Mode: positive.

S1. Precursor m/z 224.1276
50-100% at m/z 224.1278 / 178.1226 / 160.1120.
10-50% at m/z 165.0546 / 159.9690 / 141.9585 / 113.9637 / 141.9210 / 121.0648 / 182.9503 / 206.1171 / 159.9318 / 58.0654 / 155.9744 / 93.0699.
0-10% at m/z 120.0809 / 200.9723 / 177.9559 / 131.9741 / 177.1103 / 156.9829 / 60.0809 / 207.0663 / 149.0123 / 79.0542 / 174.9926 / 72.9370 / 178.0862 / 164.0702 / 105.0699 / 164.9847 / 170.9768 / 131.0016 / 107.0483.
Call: Composition C12H18NO3+; not identified further. Elutes at 153 s.
Assigned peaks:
  224.1278 = C12H18NO3+ (precursor)
  206.1171 = C12H16NO2+ loss of H2O
  178.1226 = C11H16NO+ loss of CH2O2
  165.0546 = C9H9O3+ loss of C3H9N
  160.1120 = C11H14N+ loss of CH2O2 + H2O
  121.0648 = C8H9O+
  120.0809 = C8H10N+
  93.0699 = C7H9+
  60.0809 = C3H10N+
  58.0654 = C3H8N+

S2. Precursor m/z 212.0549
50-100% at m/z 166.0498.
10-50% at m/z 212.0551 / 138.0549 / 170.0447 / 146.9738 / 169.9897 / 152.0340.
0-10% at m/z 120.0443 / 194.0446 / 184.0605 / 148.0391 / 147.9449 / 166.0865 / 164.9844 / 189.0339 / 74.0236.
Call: Best ion formula, uncertain: C9H10NO5+. Elutes at 155 s.
Candidates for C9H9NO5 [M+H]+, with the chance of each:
  16% Betalamic acid, O=CC=C1C=C(C(=O)O)NC(C(=O)O)C1
  12% O=CC(C(=O)O)=C1C=CNC(C(=O)O)C1
  12% O=C(O)C(=O)C=CC1=CNC(C(=O)O)C1
  60% not listed
Assigned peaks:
  212.0551 = C9H10NO5+ (precursor)
  194.0446 = C9H8NO4+ loss of H2O
  184.0605 = C8H10NO4+ loss of CO
  170.0447 = C7H8NO4+ loss of C2H2O
  166.0498 = C8H8NO3+ loss of CH2O2
  152.0340 = C7H6NO3+ loss of C2H4O2
  148.0391 = C8H6NO2+ loss of CH2O2 + H2O
  138.0549 = C7H8NO2+ loss of C2H2O3
  120.0443 = C7H6NO+ loss of C2H4O4

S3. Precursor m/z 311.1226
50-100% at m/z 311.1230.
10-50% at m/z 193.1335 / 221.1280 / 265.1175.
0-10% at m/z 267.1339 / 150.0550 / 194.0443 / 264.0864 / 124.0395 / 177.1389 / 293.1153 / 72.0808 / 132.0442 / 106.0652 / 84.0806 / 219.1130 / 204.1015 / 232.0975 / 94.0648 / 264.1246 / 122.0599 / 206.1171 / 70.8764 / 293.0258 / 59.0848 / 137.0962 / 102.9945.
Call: Ion C14H19N2O6+, likely [M+H]+ of C14H18N2O6; structure open. Likely class: Carboxylic acids and derivatives. Elutes at 160 s.
Candidates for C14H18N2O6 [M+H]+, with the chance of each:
  17% CC(C)C(NC=CC1=CC(C(=O)O)=NC(C(=O)O)C1)C(=O)O (in silico)
  83% not listed
Assigned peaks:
  311.1230 = C14H19N2O6+ (precursor)
  267.1339 = C13H19N2O4+ loss of CO2
  265.1175 = C13H17N2O4+ loss of CH2O2
  264.0864 = C13H14NO5+ loss of CH5NO
  232.0975 = C13H14NO3+ loss of CH5NO3
  221.1280 = C12H17N2O2+ loss of C2H2O4
  219.1130 = C12H15N2O2+ loss of C2H4O4
  206.1171 = C12H16NO2+
  204.1015 = C12H14NO2+
  194.0443 = C9H8NO4+
  193.1335 = C11H17N2O+
  177.1389 = C11H17N2+
  150.0550 = C8H8NO2+
  137.0962 = C9H13O+
  132.0442 = C8H6NO+
  124.0395 = C6H6NO2+
  122.0599 = C7H8NO+
  106.0652 = C7H8N+
  94.0648 = C6H8N+
  84.0806 = C5H10N+
  72.0808 = C4H10N+
  59.0848 = C4H11+

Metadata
Species: Hylobates lar
Acquired on: Q Exactive
Method: LC-MS/MS, Q Exactive, DDA
Material: feces
Extract: 50% methanol
Project: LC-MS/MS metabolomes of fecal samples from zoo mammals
Keywords: Feces
